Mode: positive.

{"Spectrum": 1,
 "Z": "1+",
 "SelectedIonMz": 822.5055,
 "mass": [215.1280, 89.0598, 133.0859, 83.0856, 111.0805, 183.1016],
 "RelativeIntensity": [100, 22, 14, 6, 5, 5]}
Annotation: C37H76NO18+; most likely C37H72O18 as [M+NH4]+. No structure assigned. (p = 0.91). tR 459 s.
Fragment ions: 83.0856: C6H11+; 89.0598: C4H9O2+; 111.0805: C7H11O+; 183.1016: C10H15O3+; 215.1280: C11H19O4+
Structure candidates for C37H72O18 [M+NH4]+, most likely first: O=C(O)CCCCCCCC(=O)OCCOCCOCCOCCOCCOCCOCCOCCOCCOCCOCCOCCOCCOCCO (in silico) (0.17); something else (0.83)

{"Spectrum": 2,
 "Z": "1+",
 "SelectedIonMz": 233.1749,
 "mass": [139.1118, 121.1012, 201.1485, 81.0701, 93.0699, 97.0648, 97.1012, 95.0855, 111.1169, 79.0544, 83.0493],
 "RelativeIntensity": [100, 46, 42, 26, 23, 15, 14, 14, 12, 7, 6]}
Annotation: C12H25O4+; most likely C12H24O4 as [M+H]+. No structure assigned. (p = 1.00). tR 466 s.
Fragment ions: 79.0544: C6H7+ (loss of C6H18O4); 81.0701: C6H9+ (loss of C6H16O4); 83.0493: C5H7O+ (loss of C7H18O3); 93.0699: C7H9+ (loss of C5H16O4); 95.0855: C7H11+ (loss of C5H14O4); 97.0648: C6H9O+ (loss of C6H16O3); 97.1012: C7H13+ (loss of C5H12O4); 111.1169: C8H15+ (loss of C4H10O4); 121.1012: C9H13+ (loss of C3H12O4); 139.1118: C9H15O+ (loss of C3H10O3); 201.1485: C11H21O3+ (loss of CH4O)

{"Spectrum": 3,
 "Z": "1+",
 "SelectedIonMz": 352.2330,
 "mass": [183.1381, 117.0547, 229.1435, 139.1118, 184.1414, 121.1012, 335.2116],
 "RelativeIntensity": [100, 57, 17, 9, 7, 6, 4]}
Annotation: C16H34NO7+; most likely C16H30O7 as [M+NH4]+. No structure assigned. (p = 0.99). tR 463 s.
Fragment ions: 117.0547: C5H9O3+; 121.1012: C9H13+; 139.1118: C9H15O+; 183.1381: C11H19O2+ (loss of C5H15NO5)

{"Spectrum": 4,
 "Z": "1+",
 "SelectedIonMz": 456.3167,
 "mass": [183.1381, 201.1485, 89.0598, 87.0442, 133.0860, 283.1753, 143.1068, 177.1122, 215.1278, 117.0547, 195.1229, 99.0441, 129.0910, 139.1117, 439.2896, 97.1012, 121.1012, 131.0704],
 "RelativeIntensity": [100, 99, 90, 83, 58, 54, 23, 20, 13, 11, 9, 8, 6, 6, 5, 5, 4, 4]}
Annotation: C21H46NO9+; most likely C21H42O9 as [M+NH4]+. No structure assigned. (p = 0.99). tR 466 s.
Fragment ions: 87.0442: C4H7O2+; 89.0598: C4H9O2+; 97.1012: C7H13+; 99.0441: C5H7O2+; 117.0547: C5H9O3+; 121.1012: C9H13+; 129.0910: C7H13O2+; 131.0704: C6H11O3+; 139.1117: C9H15O+; 143.1068: C8H15O2+; 177.1122: C8H17O4+; 183.1381: C11H19O2+; 195.1229: C8H19O5+; 201.1485: C11H21O3+; 215.1278: C11H19O4+; 283.1753: C12H27O7+ (loss of C9H19NO2); 439.2896: C21H43O9+ (loss of NH3)

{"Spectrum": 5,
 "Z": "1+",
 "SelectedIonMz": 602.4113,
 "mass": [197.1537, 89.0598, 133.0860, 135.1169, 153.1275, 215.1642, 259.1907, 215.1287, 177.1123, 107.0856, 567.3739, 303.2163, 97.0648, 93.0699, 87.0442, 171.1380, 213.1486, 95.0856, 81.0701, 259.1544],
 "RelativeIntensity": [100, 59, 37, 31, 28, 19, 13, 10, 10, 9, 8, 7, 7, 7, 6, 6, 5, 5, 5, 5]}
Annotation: C28H60NO12+; most likely C28H56O12 as [M+NH4]+. No structure assigned. (p = 1.00). tR 460 s.
Fragment ions: 81.0701: C6H9+; 87.0442: C4H7O2+; 89.0598: C4H9O2+; 93.0699: C7H9+; 95.0856: C7H11+; 97.0648: C6H9O+; 107.0856: C8H11+; 135.1169: C10H15+; 153.1275: C10H17O+; 171.1380: C10H19O2+; 177.1123: C8H17O4+; 197.1537: C12H21O2+; 213.1486: C12H21O3+; 215.1287: C11H19O4+; 215.1642: C12H23O3+; 259.1544: C13H23O5+; 259.1907: C14H27O4+; 303.2163: C16H31O5+; 567.3739: C28H55O11+ (loss of H2O + NH3)

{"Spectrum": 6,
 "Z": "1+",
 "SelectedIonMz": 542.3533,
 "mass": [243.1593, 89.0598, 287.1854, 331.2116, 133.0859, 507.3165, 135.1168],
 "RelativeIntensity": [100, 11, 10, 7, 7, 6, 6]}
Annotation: C25H52NO11+; most likely C25H48O11 as [M+NH4]+. No structure assigned. (p = 0.97). tR 467 s.
Fragment ions: 89.0598: C4H9O2+; 135.1168: C10H15+; 243.1593: C13H23O4+; 287.1854: C15H27O5+; 507.3165: C25H47O10+ (loss of H2O + NH3)
Structure candidates for C25H48O11 [M+NH4]+, most likely first: O=C(O)CCCCCCCCCC(=O)OCCOCCOCCOCCOCCOCCOCCO (in silico) (0.16); something else (0.84)

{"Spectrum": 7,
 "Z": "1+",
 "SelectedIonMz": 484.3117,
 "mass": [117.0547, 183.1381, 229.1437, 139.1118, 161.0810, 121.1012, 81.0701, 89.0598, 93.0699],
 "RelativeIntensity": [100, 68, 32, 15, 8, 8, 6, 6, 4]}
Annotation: C22H46NO10+; most likely C22H42O10 as [M+NH4]+. No structure assigned. (p = 1.00). tR 467 s.
Fragment ions: 81.0701: C6H9+; 89.0598: C4H9O2+; 93.0699: C7H9+; 117.0547: C5H9O3+; 121.1012: C9H13+; 139.1118: C9H15O+; 161.0810: C7H13O4+; 183.1381: C11H19O2+; 229.1437: C12H21O4+

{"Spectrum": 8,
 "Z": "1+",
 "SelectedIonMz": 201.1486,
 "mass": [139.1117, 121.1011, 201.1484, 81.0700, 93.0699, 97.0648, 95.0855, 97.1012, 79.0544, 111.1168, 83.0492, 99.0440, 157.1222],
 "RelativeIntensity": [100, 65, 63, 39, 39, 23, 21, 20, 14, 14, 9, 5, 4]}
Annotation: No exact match. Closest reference: Sebacic acid, O=C(O)CCCCCCCCC(=O)O ([M+H-H2O]+ 185.1172), shifted by +16.0313 (+CH4). Ion formula C11H21O3+. The scaffold is a hypothesis. Co-elutes with scan 2, which gives this ion as a fragment: possibly formed in the source. tR 464 s.
Fragment ions: 79.0544: C6H7+ (loss of C5H14O3); 81.0700: C6H9+ (loss of C5H12O3); 83.0492: C5H7O+ (loss of C6H14O2); 93.0699: C7H9+ (loss of C4H12O3); 95.0855: C7H11+ (loss of C4H10O3); 97.0648: C6H9O+ (loss of C5H12O2); 97.1012: C7H13+ (loss of C4H8O3); 111.1168: C8H15+ (loss of C3H6O3); 121.1011: C9H13+ (loss of C2H8O3); 139.1117: C9H15O+ (loss of C2H6O2); 157.1222: C9H17O2+ (loss of C2H4O); 201.1484: precursor

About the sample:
Source given for the study: environmental samples
Mass spectrometer: Q Exactive
Material: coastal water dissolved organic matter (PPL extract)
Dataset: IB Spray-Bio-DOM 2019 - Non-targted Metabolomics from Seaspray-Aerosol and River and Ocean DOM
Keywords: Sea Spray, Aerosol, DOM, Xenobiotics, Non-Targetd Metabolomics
